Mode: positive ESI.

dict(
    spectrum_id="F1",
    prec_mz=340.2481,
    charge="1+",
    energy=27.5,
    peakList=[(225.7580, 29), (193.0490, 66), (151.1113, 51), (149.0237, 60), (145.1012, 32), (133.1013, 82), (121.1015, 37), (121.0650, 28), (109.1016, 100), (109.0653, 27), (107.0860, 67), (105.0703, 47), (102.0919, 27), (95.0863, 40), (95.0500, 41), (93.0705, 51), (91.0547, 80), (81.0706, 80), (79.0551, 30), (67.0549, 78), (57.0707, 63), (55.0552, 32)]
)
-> Ion formula C19H34NO4+; adduct and structure open.
Assigned peaks: 55.0552 = C4H7+; 57.0707 = C4H9+; 67.0549 = C5H7+; 79.0551 = C6H7+; 81.0706 = C6H9+; 91.0547 = C7H7+; 93.0705 = C7H9+; 95.0500 = C6H7O+; 95.0863 = C7H11+; 105.0703 = C8H9+; 107.0860 = C8H11+; 109.0653 = C7H9O+; 109.1016 = C8H13+; 121.0650 = C8H9O+; 121.1015 = C9H13+; 133.1013 = C10H13+; 145.1012 = C11H13+ (C8H21NO4 lost); 149.0237 = C8H5O3+ (C11H29NO lost); 151.1113 = C10H15O+ (C9H19NO3 lost)

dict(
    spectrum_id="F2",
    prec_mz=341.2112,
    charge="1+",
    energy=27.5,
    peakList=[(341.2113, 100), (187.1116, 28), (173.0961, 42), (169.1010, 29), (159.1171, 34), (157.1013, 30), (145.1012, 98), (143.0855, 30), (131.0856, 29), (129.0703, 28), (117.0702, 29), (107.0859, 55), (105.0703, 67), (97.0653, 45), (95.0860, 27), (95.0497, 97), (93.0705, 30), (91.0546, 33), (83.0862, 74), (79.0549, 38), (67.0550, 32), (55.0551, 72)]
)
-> Ion formula C22H29O3+; adduct and structure open.
Assigned peaks: 55.0551 = C4H7+; 67.0550 = C5H7+; 79.0549 = C6H7+; 83.0862 = C6H11+; 91.0546 = C7H7+; 93.0705 = C7H9+; 95.0497 = C6H7O+; 95.0860 = C7H11+; 97.0653 = C6H9O+; 105.0703 = C8H9+; 107.0859 = C8H11+; 117.0702 = C9H9+; 129.0703 = C10H9+; 131.0856 = C10H11+; 143.0855 = C11H11+ (C11H18O3 lost); 145.1012 = C11H13+ (C11H16O3 lost); 157.1013 = C12H13+ (C10H16O3 lost); 159.1171 = C12H15+ (C10H14O3 lost); 169.1010 = C13H13+ (C9H16O3 lost); 173.0961 = C12H13O+ (C10H16O2 lost); 187.1116 = C13H15O+ (C9H14O2 lost); 341.2113 = C22H29O3+ (precursor)

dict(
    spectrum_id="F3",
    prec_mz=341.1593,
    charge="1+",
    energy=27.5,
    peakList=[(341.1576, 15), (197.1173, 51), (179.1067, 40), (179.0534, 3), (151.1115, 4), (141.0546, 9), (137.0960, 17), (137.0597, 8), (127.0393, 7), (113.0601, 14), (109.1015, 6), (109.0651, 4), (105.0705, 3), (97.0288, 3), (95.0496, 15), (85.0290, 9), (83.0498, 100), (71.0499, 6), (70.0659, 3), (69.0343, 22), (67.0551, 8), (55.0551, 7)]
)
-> Ion formula C17H25O7+; adduct and structure open.
Assigned peaks: 55.0551 = C4H7+; 67.0551 = C5H7+; 69.0343 = C4H5O+; 71.0499 = C4H7O+; 83.0498 = C5H7O+; 85.0290 = C4H5O2+; 95.0496 = C6H7O+; 109.1015 = C8H13+; 113.0601 = C6H9O2+; 127.0393 = C6H7O3+; 137.0597 = C8H9O2+; 137.0960 = C9H13O+; 141.0546 = C7H9O3+; 151.1115 = C10H15O+ (C7H10O6 lost); 179.1067 = C11H15O2+ (C6H10O5 lost); 197.1173 = C11H17O3+ (C6H8O4 lost); 341.1576 = C17H25O7+ (precursor)

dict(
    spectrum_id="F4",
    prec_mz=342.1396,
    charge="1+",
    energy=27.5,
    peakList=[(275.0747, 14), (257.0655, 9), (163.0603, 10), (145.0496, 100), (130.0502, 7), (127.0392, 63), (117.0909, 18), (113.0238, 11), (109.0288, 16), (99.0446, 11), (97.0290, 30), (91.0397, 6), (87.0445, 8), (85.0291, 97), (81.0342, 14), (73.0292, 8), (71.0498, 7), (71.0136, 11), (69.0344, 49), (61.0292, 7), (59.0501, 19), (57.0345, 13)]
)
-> Ion C12H24NO10+, likely [M+NH4]+ of C12H20O10; structure open.
Structure candidates for C12H20O10 [M+NH4]+, most likely first: bis-fructose 2',1:2,1'-dianhydride, OCC1OC2(COC3(CO2)OC(CO)C(O)C3O)C(O)C1O: 0.11; OCC1OC(O)C(O)C(O)C1OC1OC2COC(C2O)C1O: 0.10; OCC1OC2OCC3(OCC(O)C(O)C3O)OC2C(O)C1O: 0.10; OCC1OC2OC3C(OC(CO)C(O)C3O)OC2C(O)C1O: 0.10; OCC1OC2OCC3(OC(CO)C(O)C3O)OC2C(O)C1O: 0.09; not listed: 0.50
Assigned peaks: 57.0345 = C3H5O+; 59.0501 = C3H7O+; 61.0292 = C2H5O2+; 69.0344 = C4H5O+; 71.0136 = C3H3O2+; 71.0498 = C4H7O+; 73.0292 = C3H5O2+; 81.0342 = C5H5O+; 85.0291 = C4H5O2+; 87.0445 = C4H7O2+; 91.0397 = C3H7O3+; 97.0290 = C5H5O2+; 99.0446 = C5H7O2+; 109.0288 = C6H5O2+; 113.0238 = C5H5O3+; 117.0909 = C6H13O2+; 127.0392 = C6H7O3+; 145.0496 = C6H9O4+ (C6H15NO6 lost); 163.0603 = C6H11O5+ (C6H13NO5 lost); 257.0655 = C11H13O7+ (CH11NO3 lost)

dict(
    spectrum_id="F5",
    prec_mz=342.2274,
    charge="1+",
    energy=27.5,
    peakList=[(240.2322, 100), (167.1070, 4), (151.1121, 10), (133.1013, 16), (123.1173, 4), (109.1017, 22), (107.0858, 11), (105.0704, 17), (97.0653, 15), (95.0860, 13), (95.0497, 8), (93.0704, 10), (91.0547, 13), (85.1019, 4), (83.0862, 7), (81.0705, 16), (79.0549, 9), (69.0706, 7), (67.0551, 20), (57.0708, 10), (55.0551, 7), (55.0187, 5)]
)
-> Ion formula C18H32NO5+; adduct and structure open.
Assigned peaks: 55.0187 = C3H3O+; 55.0551 = C4H7+; 57.0708 = C4H9+; 67.0551 = C5H7+; 69.0706 = C5H9+; 79.0549 = C6H7+; 81.0705 = C6H9+; 83.0862 = C6H11+; 91.0547 = C7H7+; 93.0704 = C7H9+; 95.0497 = C6H7O+; 95.0860 = C7H11+; 97.0653 = C6H9O+; 105.0704 = C8H9+; 107.0858 = C8H11+; 109.1017 = C8H13+; 123.1173 = C9H15+; 133.1013 = C10H13+; 151.1121 = C10H15O+ (C8H17NO4 lost); 167.1070 = C10H15O2+ (C8H17NO3 lost); 240.2322 = C15H30NO+ (C3H2O4 lost)

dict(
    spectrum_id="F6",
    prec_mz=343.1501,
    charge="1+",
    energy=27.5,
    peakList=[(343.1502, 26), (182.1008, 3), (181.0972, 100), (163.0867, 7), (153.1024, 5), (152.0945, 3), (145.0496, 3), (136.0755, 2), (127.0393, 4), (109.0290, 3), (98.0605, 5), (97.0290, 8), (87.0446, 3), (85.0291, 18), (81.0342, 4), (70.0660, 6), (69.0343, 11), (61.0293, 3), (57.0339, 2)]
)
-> Ion C15H23N2O7+, likely [M+H]+ of C15H22N2O7; structure open.
Assigned peaks: 69.0343 = C4H5O+; 70.0660 = C4H8N+; 81.0342 = C5H5O+; 85.0291 = C4H5O2+; 97.0290 = C5H5O2+; 98.0605 = C5H8NO+; 153.1024 = C8H13N2O+ (C7H10O6 lost); 163.0867 = C9H11N2O+ (C6H12O6 lost); 181.0972 = C9H13N2O2+ (C6H10O5 lost); 343.1502 = C15H23N2O7+ (precursor)

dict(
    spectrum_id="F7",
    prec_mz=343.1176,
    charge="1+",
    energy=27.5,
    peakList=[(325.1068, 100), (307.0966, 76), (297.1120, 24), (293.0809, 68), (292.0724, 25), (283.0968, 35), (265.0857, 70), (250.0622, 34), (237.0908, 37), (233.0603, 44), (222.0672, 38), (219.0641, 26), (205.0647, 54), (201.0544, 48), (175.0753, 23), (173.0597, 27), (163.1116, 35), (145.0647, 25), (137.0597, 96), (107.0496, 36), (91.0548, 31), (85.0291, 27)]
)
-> Ion formula C19H19O6+; adduct and structure open.
Assigned peaks: 85.0291 = C4H5O2+; 91.0548 = C7H7+; 107.0496 = C7H7O+; 137.0597 = C8H9O2+; 145.0647 = C10H9O+ (C9H10O5 lost); 163.1116 = C11H15O+ (C8H4O5 lost); 173.0597 = C11H9O2+ (C8H10O4 lost); 175.0753 = C11H11O2+ (C8H8O4 lost); 201.0544 = C12H9O3+ (C7H10O3 lost); 205.0647 = C15H9O+ (C4H10O5 lost); 222.0672 = C15H10O2+•; 233.0603 = C16H9O2+ (C3H10O4 lost); 237.0908 = C16H13O2+ (C3H6O4 lost); 250.0622 = C16H10O3+•; 265.0857 = C17H13O3+ (C2H6O3 lost); 283.0968 = C17H15O4+ (C2H4O2 lost); 293.0809 = C18H13O4+ (CH6O2 lost); 297.1120 = C18H17O4+ (CH2O2 lost); 307.0966 = C19H15O4+ (2 H2O lost); 325.1068 = C19H17O5+ (H2O lost)

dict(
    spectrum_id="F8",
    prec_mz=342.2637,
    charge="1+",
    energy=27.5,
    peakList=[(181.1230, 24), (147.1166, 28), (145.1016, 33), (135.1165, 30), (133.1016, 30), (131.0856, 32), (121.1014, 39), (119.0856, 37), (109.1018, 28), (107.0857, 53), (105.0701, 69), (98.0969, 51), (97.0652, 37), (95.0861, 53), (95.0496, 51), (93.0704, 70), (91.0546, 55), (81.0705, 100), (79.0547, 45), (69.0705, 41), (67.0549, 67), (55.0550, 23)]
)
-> Ion formula C19H36NO4+; adduct and structure open.
Assigned peaks: 55.0550 = C4H7+; 67.0549 = C5H7+; 69.0705 = C5H9+; 79.0547 = C6H7+; 81.0705 = C6H9+; 91.0546 = C7H7+; 93.0704 = C7H9+; 95.0496 = C6H7O+; 95.0861 = C7H11+; 97.0652 = C6H9O+; 105.0701 = C8H9+; 107.0857 = C8H11+; 109.1018 = C8H13+; 119.0856 = C9H11+; 121.1014 = C9H13+; 131.0856 = C10H11+; 133.1016 = C10H13+; 135.1165 = C10H15+; 145.1016 = C11H13+ (C8H23NO4 lost); 147.1166 = C11H15+ (C8H21NO4 lost); 181.1230 = C11H17O2+ (C8H19NO2 lost)

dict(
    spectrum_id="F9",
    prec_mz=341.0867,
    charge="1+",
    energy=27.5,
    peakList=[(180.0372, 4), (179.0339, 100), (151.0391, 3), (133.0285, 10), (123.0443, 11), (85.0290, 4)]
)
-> Level 2: Esculin | C15H16O9 | [M+H]+ | OC1C(O)C(CO)OC(Oc2cc3ccc(=O)oc3cc2O)C1O The isomer Cichoriin (O=c1ccc2cc(O)c(OC3OC(CO)C(O)C(O)C3O)cc2o1) fits about as well.
Assigned peaks: 85.0290 = C4H5O2+; 123.0443 = C7H7O2+; 133.0285 = C8H5O2+; 151.0391 = C8H7O3+ (C7H10O6 lost); 179.0339 = C9H7O4+ (C6H10O5 lost)

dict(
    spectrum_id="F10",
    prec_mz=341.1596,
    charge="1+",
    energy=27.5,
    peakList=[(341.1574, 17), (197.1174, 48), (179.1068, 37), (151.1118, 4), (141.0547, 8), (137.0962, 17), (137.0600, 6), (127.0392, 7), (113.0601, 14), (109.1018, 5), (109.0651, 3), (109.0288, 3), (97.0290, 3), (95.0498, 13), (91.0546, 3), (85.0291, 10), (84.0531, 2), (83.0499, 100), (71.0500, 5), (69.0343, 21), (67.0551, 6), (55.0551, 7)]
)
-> Ion formula C17H25O7+; adduct and structure open.
Assigned peaks: 55.0551 = C4H7+; 67.0551 = C5H7+; 69.0343 = C4H5O+; 71.0500 = C4H7O+; 83.0499 = C5H7O+; 85.0291 = C4H5O2+; 95.0498 = C6H7O+; 109.1018 = C8H13+; 113.0601 = C6H9O2+; 127.0392 = C6H7O3+; 137.0600 = C8H9O2+; 137.0962 = C9H13O+; 141.0547 = C7H9O3+; 179.1068 = C11H15O2+ (C6H10O5 lost); 197.1174 = C11H17O3+ (C6H8O4 lost); 341.1574 = C17H25O7+ (precursor)

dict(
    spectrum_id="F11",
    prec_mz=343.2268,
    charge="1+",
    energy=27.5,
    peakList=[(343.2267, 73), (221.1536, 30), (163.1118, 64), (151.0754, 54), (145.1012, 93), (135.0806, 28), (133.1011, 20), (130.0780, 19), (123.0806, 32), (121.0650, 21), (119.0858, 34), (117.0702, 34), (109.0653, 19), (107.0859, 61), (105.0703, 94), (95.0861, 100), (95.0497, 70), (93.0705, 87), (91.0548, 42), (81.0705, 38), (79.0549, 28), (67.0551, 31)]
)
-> Ion formula C22H31O3+; adduct and structure open.
Assigned peaks: 67.0551 = C5H7+; 79.0549 = C6H7+; 81.0705 = C6H9+; 91.0548 = C7H7+; 93.0705 = C7H9+; 95.0497 = C6H7O+; 95.0861 = C7H11+; 105.0703 = C8H9+; 107.0859 = C8H11+; 109.0653 = C7H9O+; 117.0702 = C9H9+; 119.0858 = C9H11+; 121.0650 = C8H9O+; 123.0806 = C8H11O+; 130.0780 = C10H10+•; 133.1011 = C10H13+; 135.0806 = C9H11O+; 145.1012 = C11H13+ (C11H18O3 lost); 151.0754 = C9H11O2+ (C13H20O lost); 163.1118 = C11H15O+ (C11H16O2 lost); 221.1536 = C14H21O2+ (C8H10O lost); 343.2267 = C22H31O3+ (precursor)

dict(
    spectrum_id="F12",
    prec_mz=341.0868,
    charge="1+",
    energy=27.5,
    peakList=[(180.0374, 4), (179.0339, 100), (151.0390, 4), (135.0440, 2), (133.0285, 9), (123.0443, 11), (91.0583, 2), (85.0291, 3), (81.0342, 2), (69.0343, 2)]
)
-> Esculin, C15H16O9, [M+H]+, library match (level 2). SMILES O=c1ccc2cc(OC3OC(CO)C(O)C(O)C3O)c(O)cc2o1 Alternative with the same formula: Cichoriin (O=c1ccc2cc(O)c(OC3OC(CO)C(O)C(O)C3O)cc2o1). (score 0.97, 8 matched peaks).
Assigned peaks: 69.0343 = C4H5O+; 81.0342 = C5H5O+; 85.0291 = C4H5O2+; 123.0443 = C7H7O2+; 133.0285 = C8H5O2+; 135.0440 = C8H7O2+; 151.0390 = C8H7O3+ (C7H10O6 lost); 179.0339 = C9H7O4+ (C6H10O5 lost)

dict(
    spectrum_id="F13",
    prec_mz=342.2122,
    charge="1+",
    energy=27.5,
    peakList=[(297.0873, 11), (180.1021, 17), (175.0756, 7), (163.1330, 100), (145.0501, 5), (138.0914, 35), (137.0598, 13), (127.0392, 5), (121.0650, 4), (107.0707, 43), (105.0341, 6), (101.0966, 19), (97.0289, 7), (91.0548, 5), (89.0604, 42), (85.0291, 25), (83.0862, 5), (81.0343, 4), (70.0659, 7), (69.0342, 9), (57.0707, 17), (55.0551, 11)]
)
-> Ion formula C14H32NO8+; adduct and structure open.
Assigned peaks: 55.0551 = C4H7+; 57.0707 = C4H9+; 69.0342 = C4H5O+; 83.0862 = C6H11+; 85.0291 = C4H5O2+; 89.0604 = C4H9O2+; 91.0548 = C7H7+; 97.0289 = C5H5O2+; 101.0966 = C6H13O+; 105.0341 = C7H5O+; 107.0707 = C4H11O3+; 121.0650 = C8H9O+; 127.0392 = C6H7O3+; 137.0598 = C8H9O2+; 145.0501 = C6H9O4+ (C8H23NO4 lost); 163.1330 = C8H19O3+ (C6H13NO5 lost); 175.0756 = C11H11O2+ (C3H21NO6 lost); 180.1021 = C10H14NO2+ (C4H18O6 lost)

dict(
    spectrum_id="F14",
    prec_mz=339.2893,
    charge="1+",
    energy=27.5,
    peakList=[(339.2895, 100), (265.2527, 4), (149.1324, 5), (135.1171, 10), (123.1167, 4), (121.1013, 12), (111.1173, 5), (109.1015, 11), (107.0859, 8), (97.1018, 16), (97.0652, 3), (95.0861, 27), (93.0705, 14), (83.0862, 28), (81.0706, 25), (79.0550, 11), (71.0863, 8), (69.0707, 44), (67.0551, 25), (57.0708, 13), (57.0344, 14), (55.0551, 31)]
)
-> Ion C21H39O3+, likely [M+H-H2O]+ of C21H40O4; structure open. Likely class: Glycerolipids.
Assigned peaks: 55.0551 = C4H7+; 57.0344 = C3H5O+; 57.0708 = C4H9+; 67.0551 = C5H7+; 69.0707 = C5H9+; 71.0863 = C5H11+; 79.0550 = C6H7+; 81.0706 = C6H9+; 83.0862 = C6H11+; 93.0705 = C7H9+; 95.0861 = C7H11+; 97.0652 = C6H9O+; 97.1018 = C7H13+; 107.0859 = C8H11+; 109.1015 = C8H13+; 111.1173 = C8H15+; 121.1013 = C9H13+; 123.1167 = C9H15+; 135.1171 = C10H15+; 149.1324 = C11H17+ (C10H22O3 lost); 265.2527 = C18H33O+ (C3H6O2 lost); 339.2895 = C21H39O3+ (precursor)

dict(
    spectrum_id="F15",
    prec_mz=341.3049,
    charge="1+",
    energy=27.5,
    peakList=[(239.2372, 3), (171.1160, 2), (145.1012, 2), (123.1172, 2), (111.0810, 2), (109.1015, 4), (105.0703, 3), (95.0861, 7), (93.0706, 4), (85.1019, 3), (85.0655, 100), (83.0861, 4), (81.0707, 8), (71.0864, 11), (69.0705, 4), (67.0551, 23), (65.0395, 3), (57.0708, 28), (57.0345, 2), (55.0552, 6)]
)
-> Ion C21H41O3+, likely [M+H]+ of C21H40O3; structure open. Likely class: Fatty Acyls.
Assigned peaks: 55.0552 = C4H7+; 57.0708 = C4H9+; 67.0551 = C5H7+; 69.0705 = C5H9+; 71.0864 = C5H11+; 81.0707 = C6H9+; 85.0655 = C5H9O+; 95.0861 = C7H11+; 109.1015 = C8H13+

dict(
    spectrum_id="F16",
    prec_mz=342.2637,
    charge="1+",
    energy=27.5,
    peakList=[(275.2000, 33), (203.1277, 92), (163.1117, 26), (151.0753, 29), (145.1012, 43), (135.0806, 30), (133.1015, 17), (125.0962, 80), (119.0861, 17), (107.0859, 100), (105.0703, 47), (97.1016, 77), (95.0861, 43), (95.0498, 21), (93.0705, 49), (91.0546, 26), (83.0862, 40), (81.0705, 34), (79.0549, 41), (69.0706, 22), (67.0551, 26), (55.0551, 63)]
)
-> Ion C19H36NO4+, likely [M+NH4]+ of C19H32O4; structure open.
Assigned peaks: 55.0551 = C4H7+; 67.0551 = C5H7+; 69.0706 = C5H9+; 79.0549 = C6H7+; 81.0705 = C6H9+; 83.0862 = C6H11+; 91.0546 = C7H7+; 93.0705 = C7H9+; 95.0498 = C6H7O+; 95.0861 = C7H11+; 97.1016 = C7H13+; 105.0703 = C8H9+; 107.0859 = C8H11+; 119.0861 = C9H11+; 125.0962 = C8H13O+; 133.1015 = C10H13+; 135.0806 = C9H11O+; 145.1012 = C11H13+ (C8H23NO4 lost); 151.0753 = C9H11O2+ (C10H25NO2 lost); 163.1117 = C11H15O+ (C8H21NO3 lost); 203.1277 = C10H19O4+ (C9H17N lost)

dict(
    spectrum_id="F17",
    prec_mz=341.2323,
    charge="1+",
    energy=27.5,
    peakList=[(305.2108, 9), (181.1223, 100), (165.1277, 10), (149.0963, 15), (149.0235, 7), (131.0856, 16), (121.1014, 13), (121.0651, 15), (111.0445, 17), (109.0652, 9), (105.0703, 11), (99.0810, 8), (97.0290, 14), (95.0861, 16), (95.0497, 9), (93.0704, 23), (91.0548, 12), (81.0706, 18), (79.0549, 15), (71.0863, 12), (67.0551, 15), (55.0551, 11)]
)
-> Ion formula C19H33O5+; adduct and structure open.
Assigned peaks: 55.0551 = C4H7+; 67.0551 = C5H7+; 71.0863 = C5H11+; 79.0549 = C6H7+; 81.0706 = C6H9+; 91.0548 = C7H7+; 93.0704 = C7H9+; 95.0497 = C6H7O+; 95.0861 = C7H11+; 97.0290 = C5H5O2+; 99.0810 = C6H11O+; 105.0703 = C8H9+; 109.0652 = C7H9O+; 111.0445 = C6H7O2+; 121.0651 = C8H9O+; 121.1014 = C9H13+; 131.0856 = C10H11+; 149.0235 = C8H5O3+ (C11H28O2 lost); 149.0963 = C10H13O+ (C9H20O4 lost); 165.1277 = C11H17O+ (C8H16O4 lost); 181.1223 = C11H17O2+ (C8H16O3 lost)

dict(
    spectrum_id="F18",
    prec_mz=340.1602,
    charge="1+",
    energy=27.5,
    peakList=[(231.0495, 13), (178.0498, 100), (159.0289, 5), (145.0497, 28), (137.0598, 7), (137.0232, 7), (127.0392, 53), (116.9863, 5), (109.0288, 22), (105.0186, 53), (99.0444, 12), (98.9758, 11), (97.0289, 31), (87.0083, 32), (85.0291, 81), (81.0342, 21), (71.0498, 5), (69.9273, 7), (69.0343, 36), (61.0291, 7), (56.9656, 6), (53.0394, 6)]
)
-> Ion formula C13H26NO9+; adduct and structure open.
Assigned peaks: 53.0394 = C4H5+; 61.0291 = C2H5O2+; 69.0343 = C4H5O+; 71.0498 = C4H7O+; 81.0342 = C5H5O+; 85.0291 = C4H5O2+; 87.0083 = C3H3O3+; 97.0289 = C5H5O2+; 99.0444 = C5H7O2+; 105.0186 = C3H5O4+; 109.0288 = C6H5O2+; 127.0392 = C6H7O3+; 137.0232 = C7H5O3+; 137.0598 = C8H9O2+; 145.0497 = C6H9O4+ (C7H17NO5 lost); 159.0289 = C6H7O5+ (C7H19NO4 lost); 178.0498 = C9H8NO3+ (C4H18O6 lost)

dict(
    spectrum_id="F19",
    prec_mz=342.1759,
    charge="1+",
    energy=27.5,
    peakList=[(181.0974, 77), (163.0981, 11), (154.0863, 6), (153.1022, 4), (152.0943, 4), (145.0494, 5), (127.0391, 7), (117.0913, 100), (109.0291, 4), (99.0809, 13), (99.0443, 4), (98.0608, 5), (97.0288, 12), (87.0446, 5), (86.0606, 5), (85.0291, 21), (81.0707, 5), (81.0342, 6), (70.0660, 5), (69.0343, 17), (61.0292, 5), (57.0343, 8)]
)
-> Ion C13H28NO9+, likely [M+NH4]+ of C13H24O9; structure open.
Assigned peaks: 57.0343 = C3H5O+; 61.0292 = C2H5O2+; 69.0343 = C4H5O+; 81.0342 = C5H5O+; 81.0707 = C6H9+; 85.0291 = C4H5O2+; 87.0446 = C4H7O2+; 97.0288 = C5H5O2+; 99.0809 = C6H11O+; 117.0913 = C6H13O2+; 127.0391 = C6H7O3+; 145.0494 = C6H9O4+ (C7H19NO5 lost); 154.0863 = C8H12NO2+ (C5H16O7 lost)

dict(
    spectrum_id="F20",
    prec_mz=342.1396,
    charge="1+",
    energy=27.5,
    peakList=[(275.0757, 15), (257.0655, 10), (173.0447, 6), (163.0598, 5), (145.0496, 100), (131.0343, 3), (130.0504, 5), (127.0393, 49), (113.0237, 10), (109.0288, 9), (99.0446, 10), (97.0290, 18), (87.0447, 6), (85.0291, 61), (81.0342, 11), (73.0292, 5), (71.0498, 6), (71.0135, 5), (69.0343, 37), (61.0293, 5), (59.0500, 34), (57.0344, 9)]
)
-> Ion C12H24NO10+, likely [M+NH4]+ of C12H20O10; structure open.
Structure candidates for C12H20O10 [M+NH4]+, most likely first: bis-fructose 2',1:2,1'-dianhydride, OCC1OC2(COC3(CO2)OC(CO)C(O)C3O)C(O)C1O: 0.11; OCC1OC(O)C(O)C(O)C1OC1OC2COC(C2O)C1O: 0.10; OCC1OC2OCC3(OCC(O)C(O)C3O)OC2C(O)C1O: 0.10; OCC1OC2OC3C(OC(CO)C(O)C3O)OC2C(O)C1O: 0.10; OCC1OC2OCC3(OC(CO)C(O)C3O)OC2C(O)C1O: 0.09; not listed: 0.50
Assigned peaks: 57.0344 = C3H5O+; 59.0500 = C3H7O+; 61.0293 = C2H5O2+; 69.0343 = C4H5O+; 71.0135 = C3H3O2+; 71.0498 = C4H7O+; 73.0292 = C3H5O2+; 81.0342 = C5H5O+; 85.0291 = C4H5O2+; 87.0447 = C4H7O2+; 97.0290 = C5H5O2+; 99.0446 = C5H7O2+; 109.0288 = C6H5O2+; 113.0237 = C5H5O3+; 127.0393 = C6H7O3+; 145.0496 = C6H9O4+ (C6H15NO6 lost); 163.0598 = C6H11O5+ (C6H13NO5 lost); 173.0447 = C7H9O5+ (C5H15NO5 lost); 257.0655 = C11H13O7+ (CH11NO3 lost)

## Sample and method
Species named by the depositors: Lygodium japonicum
Instrument: Q Exactive
Study: Reference metabolome of Lygodium japonicum, several tissues, redundant spectra removed
